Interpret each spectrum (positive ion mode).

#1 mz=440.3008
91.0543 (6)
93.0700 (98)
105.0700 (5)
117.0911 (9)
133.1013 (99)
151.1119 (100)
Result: Ion formula probably C24H42NO6+. (p = 0.88). Retention 10.2 min.
Fragment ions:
m/z 91.0543 C7H7+
m/z 93.0700 C7H9+
m/z 105.0700 C8H9+
m/z 117.0911 C6H13O2+
m/z 133.1013 C10H13+
m/z 151.1119 C10H15O+

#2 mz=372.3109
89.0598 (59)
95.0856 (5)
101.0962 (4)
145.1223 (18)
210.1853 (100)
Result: Composition C21H42NO4+; not identified further. (p = 0.94). Retention 10.2 min.
Fragment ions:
m/z 95.0856 C7H11+
m/z 101.0962 C6H13O+
m/z 145.1223 C8H17O2+
m/z 210.1853 C13H24NO+ (C8H18O3 lost)

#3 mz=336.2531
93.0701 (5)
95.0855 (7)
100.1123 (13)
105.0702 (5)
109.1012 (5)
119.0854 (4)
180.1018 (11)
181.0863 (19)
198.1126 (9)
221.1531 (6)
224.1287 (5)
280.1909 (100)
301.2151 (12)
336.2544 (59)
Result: Composition C20H34NO3+; not identified further. (p = 1.00). Retention 10.2 min.
Fragment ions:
m/z 93.0701 C7H9+
m/z 95.0855 C7H11+
m/z 100.1123 C6H14N+
m/z 105.0702 C8H9+
m/z 109.1012 C8H13+
m/z 119.0854 C9H11+
m/z 180.1018 C10H14NO2+ (C10H20O lost)
m/z 181.0863 C10H13O3+ (C10H21N lost)
m/z 198.1126 C10H16NO3+ (C10H18 lost)
m/z 221.1531 C14H21O2+ (C6H13NO lost)
m/z 224.1287 C12H18NO3+ (C8H16 lost)
m/z 280.1909 C16H26NO3+ (C4H8 lost)
m/z 301.2151 C20H29O2+ (H2O + NH3 lost)
m/z 336.2544 C20H34NO3+ precursor

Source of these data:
Instrument: Q Exactive
Sample: run type: blank
Title: DOM - Patagonia Fjord
